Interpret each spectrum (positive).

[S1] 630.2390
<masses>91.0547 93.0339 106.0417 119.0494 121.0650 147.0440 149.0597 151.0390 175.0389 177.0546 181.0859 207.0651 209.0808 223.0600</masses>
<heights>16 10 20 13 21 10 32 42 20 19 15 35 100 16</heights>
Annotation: Ion C28H40NO15+, likely [M+NH4]+ of C28H36O15; structure open. Likely class: Tannins. CE 27.5.
Peak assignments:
- m/z 223.0600 C11H11O5+
- m/z 209.0808 C11H13O4+
- m/z 207.0651 C11H11O4+
- m/z 181.0859 C10H13O3+
- m/z 177.0546 C10H9O3+
- m/z 175.0389 C10H7O3+
- m/z 151.0390 C8H7O3+
- m/z 149.0597 C9H9O2+
- m/z 147.0440 C9H7O2+
- m/z 121.0650 C8H9O+
- m/z 119.0494 C8H7O+
- m/z 106.0417 C7H6O+•
- m/z 93.0339 C6H5O+
- m/z 91.0547 C7H7+

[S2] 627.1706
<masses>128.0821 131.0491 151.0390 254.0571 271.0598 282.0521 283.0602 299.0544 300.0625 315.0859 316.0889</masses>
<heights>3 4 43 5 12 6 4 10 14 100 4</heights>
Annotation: Ion formula C31H31O14+; adduct and structure open. Likely class: Isoflavonoids. CE 27.5.
Peak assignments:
- m/z 315.0859 C17H15O6+
- m/z 300.0625 C16H12O6+•
- m/z 299.0544 C16H11O6+
- m/z 271.0598 C15H11O5+
- m/z 151.0390 C8H7O3+
- m/z 131.0491 C9H7O+

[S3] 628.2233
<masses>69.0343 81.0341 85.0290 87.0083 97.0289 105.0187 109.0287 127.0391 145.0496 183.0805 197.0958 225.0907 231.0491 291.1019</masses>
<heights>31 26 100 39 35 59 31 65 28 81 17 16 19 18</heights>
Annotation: Ion C28H38NO15+, likely [M+NH4]+ of C28H34O15; structure open. CE 27.5.
Peak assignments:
- m/z 291.1019 C19H15O3+
- m/z 225.0907 C15H13O2+
- m/z 197.0958 C14H13O+
- m/z 183.0805 C13H11O+
- m/z 145.0496 C6H9O4+
- m/z 127.0391 C6H7O3+
- m/z 109.0287 C6H5O2+
- m/z 105.0187 C3H5O4+
- m/z 97.0289 C5H5O2+
- m/z 87.0083 C3H3O3+
- m/z 85.0290 C4H5O2+
- m/z 81.0341 C5H5O+
- m/z 69.0343 C4H5O+

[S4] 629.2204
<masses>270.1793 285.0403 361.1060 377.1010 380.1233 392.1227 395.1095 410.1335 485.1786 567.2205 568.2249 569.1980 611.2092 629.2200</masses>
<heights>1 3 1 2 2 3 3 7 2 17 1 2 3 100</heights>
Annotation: Ion C30H38NaO13+, likely [M+Na]+ of C30H38O13; structure open. CE 27.5.
Peak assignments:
- m/z 629.2200 C30H38NaO13+ (precursor)
- m/z 611.2092 C30H36NaO12+
- m/z 567.2205 C29H36NaO10+
- m/z 485.1786 C24H30NaO9+
- m/z 410.1335 C21H23NaO7+•
- m/z 395.1095 C20H20NaO7+
- m/z 392.1227 C21H21NaO6+•
- m/z 380.1233 C20H21NaO6+•
- m/z 377.1010 C20H18NaO6+
- m/z 361.1060 C20H18NaO5+
- m/z 285.0403 C15H9O6+

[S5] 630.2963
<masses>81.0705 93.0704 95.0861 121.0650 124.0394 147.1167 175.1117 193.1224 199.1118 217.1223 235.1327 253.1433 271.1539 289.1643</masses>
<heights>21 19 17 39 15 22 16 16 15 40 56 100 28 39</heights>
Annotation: Ion C26H48NO16+, likely [M+NH4]+ of C26H44O16; structure open. CE 27.5.
Peak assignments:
- m/z 289.1643 C14H25O6+
- m/z 271.1539 C14H23O5+
- m/z 253.1433 C14H21O4+
- m/z 235.1327 C14H19O3+
- m/z 217.1223 C14H17O2+
- m/z 199.1118 C14H15O+
- m/z 193.1224 C12H17O2+
- m/z 175.1117 C12H15O+
- m/z 147.1167 C11H15+
- m/z 121.0650 C8H9O+
- m/z 95.0861 C7H11+
- m/z 93.0704 C7H9+
- m/z 81.0705 C6H9+
Candidates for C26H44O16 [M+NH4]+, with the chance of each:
- CC(CC=CCC(C)C(CC(=O)O)OC1OC(CO)C(O)C(O)C1O)C(CC(=O)O)OC1OC(CO)C(O)C(O)C1O, p=17%
- not listed, p=83%

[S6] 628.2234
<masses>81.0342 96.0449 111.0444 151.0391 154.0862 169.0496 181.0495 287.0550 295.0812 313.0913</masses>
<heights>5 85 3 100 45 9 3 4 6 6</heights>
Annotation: Ion formula C28H38NO15+; adduct and structure open. Likely class: Tannins. CE 27.5.
Peak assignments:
- m/z 313.0913 C14H17O8+
- m/z 295.0812 C14H15O7+
- m/z 287.0550 C15H11O6+
- m/z 169.0496 C8H9O4+
- m/z 154.0862 C8H12NO2+
- m/z 151.0391 C8H7O3+
- m/z 96.0449 C5H6NO+
- m/z 81.0342 C5H5O+

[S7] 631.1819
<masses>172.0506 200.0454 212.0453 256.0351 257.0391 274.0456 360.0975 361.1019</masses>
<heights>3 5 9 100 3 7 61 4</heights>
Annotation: Unassigned. CE 27.5.

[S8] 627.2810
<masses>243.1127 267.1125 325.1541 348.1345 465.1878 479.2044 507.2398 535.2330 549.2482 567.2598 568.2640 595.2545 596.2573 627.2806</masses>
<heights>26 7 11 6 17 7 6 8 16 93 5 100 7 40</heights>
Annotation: Ion C35H39N4O7+, likely [M+H]+ of C35H38N4O7; structure open. Likely class: Tetrapyrroles and derivatives. CE 27.5.
Peak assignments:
- m/z 627.2806 C35H39N4O7+ (precursor)
- m/z 595.2545 C34H35N4O6+
- m/z 567.2598 C33H35N4O5+
- m/z 549.2482 C30H35N3O7+•
- m/z 535.2330 C32H31N4O4+
- m/z 348.1345 C20H18N3O3+
- m/z 325.1541 C19H21N2O3+
- m/z 267.1125 C16H15N2O2+
- m/z 243.1127 C14H15N2O2+
Candidates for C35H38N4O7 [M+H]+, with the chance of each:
- C=CC1=C(C)C(=CC2=NC(=C3c4[nH]c(Cc5[nH]c(C=O)c(C)c5CC)c(C)c4C(=O)C3C(=O)OC)C(CCC(=O)O)C2C)NC1=O, p=11%
- not listed, p=89%

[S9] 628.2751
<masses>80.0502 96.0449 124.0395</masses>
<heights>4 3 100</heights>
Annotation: Ion formula C33H42NO11+; adduct and structure open. CE 27.5.
Peak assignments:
- m/z 124.0395 C6H6NO2+
- m/z 80.0502 C5H6N+

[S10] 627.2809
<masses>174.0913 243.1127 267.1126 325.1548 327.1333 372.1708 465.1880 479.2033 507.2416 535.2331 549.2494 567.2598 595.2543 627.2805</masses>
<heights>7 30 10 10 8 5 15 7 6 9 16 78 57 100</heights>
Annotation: Ion C35H39N4O7+, likely [M+H]+ of C35H38N4O7; structure open. Likely class: Tetrapyrroles and derivatives. CE 27.5.
Peak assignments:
- m/z 627.2805 C35H39N4O7+ (precursor)
- m/z 595.2543 C34H35N4O6+
- m/z 567.2598 C33H35N4O5+
- m/z 549.2494 C33H33N4O4+
- m/z 535.2331 C32H31N4O4+
- m/z 372.1708 C23H22N3O2+
- m/z 327.1333 C18H19N2O4+
- m/z 325.1548 C19H21N2O3+
- m/z 267.1126 C16H15N2O2+
- m/z 243.1127 C14H15N2O2+
- m/z 174.0913 C11H12NO+
Candidates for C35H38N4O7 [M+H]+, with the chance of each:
- C=CC1=C(C)C(=CC2=NC(=C3c4[nH]c(Cc5[nH]c(C=O)c(C)c5CC)c(C)c4C(=O)C3C(=O)OC)C(CCC(=O)O)C2C)NC1=O, p=11%
- not listed, p=89%

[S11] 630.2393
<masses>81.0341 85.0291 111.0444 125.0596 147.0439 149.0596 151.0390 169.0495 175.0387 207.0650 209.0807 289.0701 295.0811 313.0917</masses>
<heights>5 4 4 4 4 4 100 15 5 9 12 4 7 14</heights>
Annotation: Ion C28H40NO15+, likely [M+NH4]+ of C28H36O15; structure open. Likely class: Tannins. CE 27.5.
Peak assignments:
- m/z 313.0917 C14H17O8+
- m/z 295.0811 C14H15O7+
- m/z 289.0701 C15H13O6+
- m/z 209.0807 C11H13O4+
- m/z 207.0650 C11H11O4+
- m/z 175.0387 C10H7O3+
- m/z 169.0495 C8H9O4+
- m/z 151.0390 C8H7O3+
- m/z 125.0596 C7H9O2+
- m/z 111.0444 C6H7O2+
- m/z 85.0291 C4H5O2+
- m/z 81.0341 C5H5O+

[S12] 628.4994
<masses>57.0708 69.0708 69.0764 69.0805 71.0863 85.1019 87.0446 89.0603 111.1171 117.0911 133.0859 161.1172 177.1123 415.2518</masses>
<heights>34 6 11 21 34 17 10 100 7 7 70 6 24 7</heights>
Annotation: Ion C32H70NO10+, likely [M+NH4]+ of C32H66O10; structure open. Likely class: Organooxygen compounds. CE 27.5.
Peak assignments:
- m/z 177.1123 C8H17O4+
- m/z 161.1172 C8H17O3+
- m/z 133.0859 C6H13O3+
- m/z 117.0911 C6H13O2+
- m/z 111.1171 C8H15+
- m/z 89.0603 C4H9O2+
- m/z 87.0446 C4H7O2+
- m/z 85.1019 C6H13+
- m/z 71.0863 C5H11+
- m/z 69.0708 C5H9+
- m/z 57.0708 C4H9+
Candidates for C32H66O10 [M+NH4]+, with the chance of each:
- CCCCCCCCCCCCCCOCCOCCOCCOCCOCCOCCOCCOCCOCCO, p=50%
- not listed, p=50%

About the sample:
Source given for the study: Scutellaria barbata
Acquired on: Q Exactive
Study: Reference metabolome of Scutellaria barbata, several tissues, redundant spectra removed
